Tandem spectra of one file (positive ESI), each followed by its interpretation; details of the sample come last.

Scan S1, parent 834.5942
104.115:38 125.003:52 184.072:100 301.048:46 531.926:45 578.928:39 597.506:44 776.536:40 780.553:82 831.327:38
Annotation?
Level 3: PC 40:6 | C48H84NO8P | [M+H]+. tR 662 s.
Assigned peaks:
184.072 = C5H15NO4P+
776.536 = C45H77O8P+•
780.553 = C44H79NO8P+ (C4H6 lost)

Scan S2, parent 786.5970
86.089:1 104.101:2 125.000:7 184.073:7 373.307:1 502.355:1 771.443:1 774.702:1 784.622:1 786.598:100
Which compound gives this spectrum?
Lipid: PC 36:2 (C44H84NO8P, [M+H]+). Only the total of carbons and double bonds is known. tR 536 s.
Assigned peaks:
184.073 = C5H15NO4P+
373.307 = C25H41O2+
786.598 = C44H85NO8P+ (precursor)

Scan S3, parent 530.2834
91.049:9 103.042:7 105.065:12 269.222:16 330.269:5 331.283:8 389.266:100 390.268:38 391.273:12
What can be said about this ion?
Ion formula C26H45NO8P+; adduct and structure open. Likely class: Glycerophospholipids. (p = 0.99). tR 623 s.
Assigned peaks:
331.283 = C19H39O4+
389.266 = C24H37O4+

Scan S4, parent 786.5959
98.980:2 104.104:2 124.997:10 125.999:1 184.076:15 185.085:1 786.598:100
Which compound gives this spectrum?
Ion formula C44H85NO8P+; adduct and structure open. Likely class: Glycerophospholipids. (p = 1.00). tR 673 s.
Assigned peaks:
184.076 = C12H10NO+
786.598 = C44H85NO8P+ (precursor)

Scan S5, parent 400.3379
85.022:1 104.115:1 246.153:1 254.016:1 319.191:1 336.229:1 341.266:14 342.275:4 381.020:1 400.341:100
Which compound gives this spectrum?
Ion formula C23H46NO4+; adduct and structure open. Likely class: Fatty Acyls. (p = 0.95). tR 572 s.
Assigned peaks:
341.266 = C20H37O4+ (C3H9N lost)
400.341 = C23H46NO4+ (precursor)

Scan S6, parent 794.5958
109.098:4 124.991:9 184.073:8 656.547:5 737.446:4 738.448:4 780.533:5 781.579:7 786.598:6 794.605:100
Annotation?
Lipid: PC O-38:5 (C46H84NO7P, [M+H]+). tR 606 s.
Assigned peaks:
184.073 = C5H15NO4P+
794.605 = C46H85NO7P+ (precursor)

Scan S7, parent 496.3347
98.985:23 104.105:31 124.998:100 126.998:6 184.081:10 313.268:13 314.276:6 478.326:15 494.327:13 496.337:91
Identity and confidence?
Ion formula C24H51NO7P+; adduct and structure open. Likely class: Glycerophospholipids. (p = 0.97). tR 575 s.
Assigned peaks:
104.105 = C5H14NO+
124.998 = C2H6O4P+
478.326 = C24H49NO6P+ (H2O lost)
496.337 = C24H51NO7P+ (precursor)

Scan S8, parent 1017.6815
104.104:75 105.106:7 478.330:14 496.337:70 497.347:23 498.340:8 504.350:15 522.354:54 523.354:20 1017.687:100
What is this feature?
Unassigned. tR 596 s.

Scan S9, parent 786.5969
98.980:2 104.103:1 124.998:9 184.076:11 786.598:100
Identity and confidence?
Ion formula C44H85NO8P+; adduct and structure open. Likely class: Glycerophospholipids. (p = 1.00). tR 706 s.
Assigned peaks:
124.998 = C2H6O4P+
184.076 = C12H10NO+
786.598 = C44H85NO8P+ (precursor)

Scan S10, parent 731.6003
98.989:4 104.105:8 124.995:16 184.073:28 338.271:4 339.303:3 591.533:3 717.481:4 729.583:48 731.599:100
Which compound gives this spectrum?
[M+H]+ of SM 36:1;O2, C41H83N2O6P (rule-based lipid annotation). tR 647 s.
Assigned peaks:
184.073 = C5H15NO4P+
339.303 = C25H39+
731.599 = C41H84N2O6P+ (precursor)

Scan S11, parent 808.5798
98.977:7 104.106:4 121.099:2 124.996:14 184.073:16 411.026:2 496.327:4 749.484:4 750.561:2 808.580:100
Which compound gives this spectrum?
Fragments are those of a phosphatidylcholine. Mass fits PC 38:5, C46H82NO8P, as [M+H]+. Sum composition; the individual chains are not resolved. tR 622 s.
Assigned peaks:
104.106 = C5H14NO+
184.073 = C5H15NO4P+
808.580 = C46H83NO8P+ (precursor)

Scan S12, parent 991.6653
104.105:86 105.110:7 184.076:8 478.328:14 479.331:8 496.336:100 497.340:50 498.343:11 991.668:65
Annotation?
Ion formula C48H101N2O14P2+; adduct and structure open. Likely class: Glycerophospholipids. (p = 0.98). tR 587 s.

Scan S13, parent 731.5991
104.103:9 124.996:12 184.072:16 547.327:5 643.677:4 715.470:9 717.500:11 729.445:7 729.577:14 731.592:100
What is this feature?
Level 3: SM 36:1;O2 | C41H83N2O6P | [M+H]+. tR 672 s.
Assigned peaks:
184.072 = C5H15NO4P+

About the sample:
Source: Homo sapiens
Instrument: micrOTOF-Q II
Study design: Metabolomics and lipidomics of cells infected with SARS-CoV-2 to find biomarkers of the inflammatory condition.
Sample metadata: method: HPLC-MS, micrOTOF-Q II
Dataset: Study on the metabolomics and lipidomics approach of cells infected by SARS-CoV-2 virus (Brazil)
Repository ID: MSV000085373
